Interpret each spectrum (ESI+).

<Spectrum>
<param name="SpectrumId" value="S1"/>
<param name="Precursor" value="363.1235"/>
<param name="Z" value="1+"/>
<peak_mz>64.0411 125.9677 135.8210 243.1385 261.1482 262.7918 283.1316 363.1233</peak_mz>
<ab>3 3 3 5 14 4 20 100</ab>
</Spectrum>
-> C17H24NaO5S+; most likely C17H24O5S as [M+Na]+. No structure assigned. This ion alone may not settle the call. (p = 0.90). Observed at 4.4 min.
Fragment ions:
363.1233 precursor
283.1316 C16H20NaO3+
261.1482 C16H21O3+

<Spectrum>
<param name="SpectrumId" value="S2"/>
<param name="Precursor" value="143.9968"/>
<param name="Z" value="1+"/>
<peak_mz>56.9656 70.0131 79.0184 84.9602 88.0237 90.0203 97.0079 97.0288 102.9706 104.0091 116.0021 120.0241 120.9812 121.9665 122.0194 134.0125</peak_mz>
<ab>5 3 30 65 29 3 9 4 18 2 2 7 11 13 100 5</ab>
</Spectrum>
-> Not annotated. Observed at 4.8 min.

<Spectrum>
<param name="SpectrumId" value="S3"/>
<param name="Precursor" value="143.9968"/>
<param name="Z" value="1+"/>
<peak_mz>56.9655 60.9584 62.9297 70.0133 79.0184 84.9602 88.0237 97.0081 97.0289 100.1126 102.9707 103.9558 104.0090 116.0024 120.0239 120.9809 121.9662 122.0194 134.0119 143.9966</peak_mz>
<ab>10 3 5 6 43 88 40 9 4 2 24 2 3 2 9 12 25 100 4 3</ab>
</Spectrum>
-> No annotation. Observed at 5.4 min.

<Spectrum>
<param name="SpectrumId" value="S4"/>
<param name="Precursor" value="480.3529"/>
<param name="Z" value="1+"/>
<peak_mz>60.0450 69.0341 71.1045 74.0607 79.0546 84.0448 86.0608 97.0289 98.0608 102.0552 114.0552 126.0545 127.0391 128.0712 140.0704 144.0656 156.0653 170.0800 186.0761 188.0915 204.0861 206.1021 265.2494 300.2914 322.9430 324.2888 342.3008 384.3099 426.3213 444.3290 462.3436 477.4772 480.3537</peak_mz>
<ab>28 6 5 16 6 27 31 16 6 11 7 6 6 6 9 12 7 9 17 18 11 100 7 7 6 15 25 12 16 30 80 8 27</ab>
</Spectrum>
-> C24H50NO8+; most likely C24H49NO8 as [M+H]+. No structure assigned. (p = 0.95). Observed at 5.4 min.
Fragment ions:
480.3537 precursor
462.3436 C24H48NO7+
426.3213 C24H44NO5+
342.3008 C20H40NO3+
206.1021 C8H16NO5+
204.0861 C8H14NO5+
188.0915 C8H14NO4+
186.0761 C8H12NO4+
156.0653 C7H10NO3+
144.0656 C6H10NO3+
140.0704 C7H10NO2+
128.0712 C6H10NO2+
127.0391 C6H7O3+
126.0545 C6H8NO2+
114.0552 C5H8NO2+
102.0552 C4H8NO2+
98.0608 C5H8NO+
97.0289 C5H5O2+
86.0608 C4H8NO+
84.0448 C4H6NO+
79.0546 C6H7+
74.0607 C3H8NO+
69.0341 C4H5O+
60.0450 C2H6NO+

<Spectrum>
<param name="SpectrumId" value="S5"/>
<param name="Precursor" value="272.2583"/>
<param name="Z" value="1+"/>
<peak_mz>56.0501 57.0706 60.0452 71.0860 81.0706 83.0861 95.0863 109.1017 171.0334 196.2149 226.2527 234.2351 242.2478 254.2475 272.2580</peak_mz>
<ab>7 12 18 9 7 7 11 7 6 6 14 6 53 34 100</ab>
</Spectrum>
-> Composition C16H34NO2+; not identified further. (p = 1.00). Observed at 5.6 min.
Fragment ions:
272.2580 precursor
254.2475 C16H32NO+
242.2478 C15H32NO+
226.2527 C15H32N+
109.1017 C8H13+
95.0863 C7H11+
83.0861 C6H11+
81.0706 C6H9+
71.0860 C5H11+
60.0452 C2H6NO+
57.0706 C4H9+
56.0501 C3H6N+

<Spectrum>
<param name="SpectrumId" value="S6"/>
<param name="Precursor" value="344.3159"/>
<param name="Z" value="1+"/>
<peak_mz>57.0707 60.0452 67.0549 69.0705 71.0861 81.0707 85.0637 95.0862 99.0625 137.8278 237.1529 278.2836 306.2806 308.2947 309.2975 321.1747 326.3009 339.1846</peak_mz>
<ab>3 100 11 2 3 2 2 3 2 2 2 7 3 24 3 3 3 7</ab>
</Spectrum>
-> C20H42NO3+; most likely C20H41NO3 as [M+H]+. No structure assigned. (p = 0.95). Observed at 5.8 min.
Fragment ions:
308.2947 C20H38NO+
67.0549 C5H7+
60.0452 C2H6NO+

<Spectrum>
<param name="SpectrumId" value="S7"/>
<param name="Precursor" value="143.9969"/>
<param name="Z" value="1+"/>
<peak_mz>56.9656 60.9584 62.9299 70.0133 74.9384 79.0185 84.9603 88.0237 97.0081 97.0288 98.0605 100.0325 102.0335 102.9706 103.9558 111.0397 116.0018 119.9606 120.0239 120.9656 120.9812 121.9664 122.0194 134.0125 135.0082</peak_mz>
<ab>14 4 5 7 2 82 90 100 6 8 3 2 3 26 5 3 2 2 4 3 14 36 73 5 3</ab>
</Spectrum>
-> No annotation. Observed at 5.9 min.

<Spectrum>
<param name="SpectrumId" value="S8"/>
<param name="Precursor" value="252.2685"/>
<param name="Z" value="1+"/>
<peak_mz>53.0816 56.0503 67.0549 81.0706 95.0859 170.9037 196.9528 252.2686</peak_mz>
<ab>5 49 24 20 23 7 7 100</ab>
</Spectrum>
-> Composition C17H34N+; not identified further. (p = 0.99). Observed at 5.9 min.
Fragment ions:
252.2686 precursor
95.0859 C7H11+
81.0706 C6H9+
67.0549 C5H7+
56.0503 C3H6N+

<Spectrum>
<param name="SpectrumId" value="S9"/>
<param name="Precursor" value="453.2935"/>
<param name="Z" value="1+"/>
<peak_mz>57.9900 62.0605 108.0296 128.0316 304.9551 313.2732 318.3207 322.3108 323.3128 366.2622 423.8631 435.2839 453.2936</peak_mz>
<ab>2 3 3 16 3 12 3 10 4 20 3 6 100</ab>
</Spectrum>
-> C22H42N2NaO6+; most likely C22H42N2O6 as [M+Na]+. No structure assigned. (p = 0.91). Observed at 6.3 min.
Fragment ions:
453.2936 precursor
435.2839 C22H40N2NaO5+
366.2622 C19H37NNaO4+
322.3108 C21H40NO+
128.0316 C3H7NNaO3+
108.0296 C2H6NO4+
62.0605 C2H8NO+
Chance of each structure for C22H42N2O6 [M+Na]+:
N-3-hydroxy-13-methyl-hexadecanoyl glycyl-serine, CC(C)CCCCCCCCCCCC(O)CC(=O)NCC(=O)NC(CO)C(=O)O 0.10
CCCCCCCCCCCCCCCC(=O)NC(CO)C(=O)NC(CO)C(=O)O (in silico) 0.04
other 0.86

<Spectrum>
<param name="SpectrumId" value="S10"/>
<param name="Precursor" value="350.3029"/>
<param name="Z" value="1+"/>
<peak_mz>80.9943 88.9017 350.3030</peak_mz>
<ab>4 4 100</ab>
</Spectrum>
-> C20H41NNaO2+; most likely C20H41NO2 as [M+Na]+. No structure assigned. This ion alone may not settle the call. (p = 0.92). Observed at 6.5 min.
Fragment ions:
350.3030 precursor
80.9943 C2H2NaO2+

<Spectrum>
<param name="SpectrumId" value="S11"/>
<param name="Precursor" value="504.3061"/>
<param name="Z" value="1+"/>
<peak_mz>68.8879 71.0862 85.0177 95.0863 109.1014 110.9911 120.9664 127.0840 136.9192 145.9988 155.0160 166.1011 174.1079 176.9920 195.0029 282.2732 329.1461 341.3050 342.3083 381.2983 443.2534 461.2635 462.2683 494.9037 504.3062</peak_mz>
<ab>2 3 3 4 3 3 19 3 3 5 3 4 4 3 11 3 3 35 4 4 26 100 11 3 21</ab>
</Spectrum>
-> [M+Na]+ of LPE 18:0, C23H48NO7P; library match, given at the level the spectrum supports. The spectrum gives chain length, not branching or attachment site. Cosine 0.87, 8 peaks. Observed at 6.8 min.
Fragment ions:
504.3062 precursor
461.2635 C21H43NaO7P+
443.2534 C21H41NaO6P+
381.2983 C21H42NaO4+
341.3050 C21H41O3+
195.0029 C3H9NaO6P+
176.9920 C3H7NaO5P+
145.9988 C2H6NNaO3P+

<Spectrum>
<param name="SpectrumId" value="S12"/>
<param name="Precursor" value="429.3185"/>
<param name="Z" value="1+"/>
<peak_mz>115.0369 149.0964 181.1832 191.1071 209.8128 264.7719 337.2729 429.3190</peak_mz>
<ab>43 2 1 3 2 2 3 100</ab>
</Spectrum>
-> C22H46NaO6+; most likely C22H46O6 as [M+Na]+. No structure assigned. (p = 0.95). Observed at 6.8 min.
Fragment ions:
429.3190 precursor
337.2729 C19H38NaO3+
149.0964 C10H13O+
115.0369 C3H8NaO3+

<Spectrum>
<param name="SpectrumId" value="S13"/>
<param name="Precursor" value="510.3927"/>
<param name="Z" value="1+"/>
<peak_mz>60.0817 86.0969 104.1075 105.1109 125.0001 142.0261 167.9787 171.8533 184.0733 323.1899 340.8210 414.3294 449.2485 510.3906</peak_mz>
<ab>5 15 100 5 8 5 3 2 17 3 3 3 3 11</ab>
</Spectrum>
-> C26H56NO6P, seen as [M+H]+: LPC O-18:0. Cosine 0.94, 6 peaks. Observed at 7.1 min.
Fragment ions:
510.3906 precursor
184.0733 C5H15NO4P+
125.0001 C2H6O4P+
104.1075 C5H14NO+
86.0969 C5H12N+
60.0817 C3H10N+

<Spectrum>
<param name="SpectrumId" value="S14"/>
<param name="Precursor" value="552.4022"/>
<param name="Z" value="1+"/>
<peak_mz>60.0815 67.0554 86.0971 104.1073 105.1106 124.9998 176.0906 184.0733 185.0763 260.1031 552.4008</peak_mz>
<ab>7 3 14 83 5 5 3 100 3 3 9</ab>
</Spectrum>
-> LPC 20:0, C28H58NO7P, [M+H]+; lysophosphatidylcholine by its class-specific fragments. Branching and the place of the chain on the backbone are not determined. Observed at 7.6 min.
Fragment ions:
552.4008 precursor
184.0733 C5H15NO4P+
124.9998 C2H6O4P+
104.1073 C5H14NO+
86.0971 C5H12N+
60.0815 C3H10N+

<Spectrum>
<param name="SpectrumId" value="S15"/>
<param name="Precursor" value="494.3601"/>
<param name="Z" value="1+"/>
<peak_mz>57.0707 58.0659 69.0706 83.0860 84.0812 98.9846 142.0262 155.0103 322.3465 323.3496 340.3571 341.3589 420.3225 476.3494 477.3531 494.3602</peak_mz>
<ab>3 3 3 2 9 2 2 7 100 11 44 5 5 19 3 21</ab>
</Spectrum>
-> [M+H]+ of LPE O-20:1, C25H52NO6P; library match, given at the level the spectrum supports. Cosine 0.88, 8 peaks. Observed at 7.7 min.
Fragment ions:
494.3602 precursor
476.3494 C25H51NO5P+
340.3571 C22H46NO+
322.3465 C22H44N+
155.0103 C3H8O5P+

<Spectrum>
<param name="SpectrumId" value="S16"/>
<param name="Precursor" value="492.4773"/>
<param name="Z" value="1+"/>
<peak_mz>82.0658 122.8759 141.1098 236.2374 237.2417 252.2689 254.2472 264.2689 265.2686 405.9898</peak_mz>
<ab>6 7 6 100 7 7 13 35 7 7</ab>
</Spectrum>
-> Lipid: Cer 32:1;O2 (C32H63NO3, [M+H-H2O]+). Only the total of carbons and double bonds is known. Observed at 8.7 min.
Fragment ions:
264.2689 C18H34N+
252.2689 C17H34N+
236.2374 C16H30N+
82.0658 C5H8N+

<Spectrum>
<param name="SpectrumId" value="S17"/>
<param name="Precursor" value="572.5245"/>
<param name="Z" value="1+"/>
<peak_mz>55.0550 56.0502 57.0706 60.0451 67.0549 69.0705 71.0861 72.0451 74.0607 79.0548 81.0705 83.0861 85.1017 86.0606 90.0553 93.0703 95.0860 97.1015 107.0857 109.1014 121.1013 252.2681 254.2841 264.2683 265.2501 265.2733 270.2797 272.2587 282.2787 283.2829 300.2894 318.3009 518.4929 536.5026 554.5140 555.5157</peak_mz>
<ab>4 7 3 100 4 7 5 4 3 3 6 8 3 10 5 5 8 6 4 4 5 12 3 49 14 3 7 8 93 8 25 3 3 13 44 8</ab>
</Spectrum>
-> C34H70NO5+; most likely C34H69NO5 as [M+H]+. No structure assigned. (p = 0.98). Observed at 8.8 min.
Fragment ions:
554.5140 C34H68NO4+
300.2894 C18H38NO2+
282.2787 C18H36NO+
272.2587 C16H34NO2+
270.2797 C17H36NO+
264.2683 C18H34N+
252.2681 C17H34N+
121.1013 C9H13+
109.1014 C8H13+
97.1015 C7H13+
95.0860 C7H11+
93.0703 C7H9+
90.0553 C3H8NO2+
86.0606 C4H8NO+
83.0861 C6H11+
81.0705 C6H9+
71.0861 C5H11+
69.0705 C5H9+
67.0549 C5H7+
60.0451 C2H6NO+
56.0502 C3H6N+

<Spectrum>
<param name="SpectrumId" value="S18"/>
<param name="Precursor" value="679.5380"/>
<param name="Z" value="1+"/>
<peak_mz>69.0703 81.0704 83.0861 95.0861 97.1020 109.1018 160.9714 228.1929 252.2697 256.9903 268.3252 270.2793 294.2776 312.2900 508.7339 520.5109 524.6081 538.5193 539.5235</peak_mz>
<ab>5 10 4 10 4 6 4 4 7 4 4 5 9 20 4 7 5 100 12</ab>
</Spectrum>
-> C36H76N2O7P+; most likely C36H75N2O7P as [M+H]+. No structure assigned. (p = 0.95). Observed at 8.9 min.
Fragment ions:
538.5193 C34H68NO3+
520.5109 C34H66NO2+
312.2900 C19H38NO2+
270.2793 C17H36NO+
252.2697 C17H34N+
109.1018 C8H13+
97.1020 C7H13+
95.0861 C7H11+
83.0861 C6H11+
81.0704 C6H9+
69.0703 C5H9+

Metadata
Sample origin: Rattus norvegicus
Mass spectrometer: Q Exactive
Material: feces
Strain: Sprague Dawley
Time: time point 3
Treatment: prebiotic diet (GOS and polydextrose)
Extract: methanol-water methanol-water (1:1)
Sleep: ad libitum
Latitude and longitude as deposited: 42.06 N, 87.67 W
Method: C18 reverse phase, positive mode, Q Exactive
Title: ONR Primary - Stool and Plasma
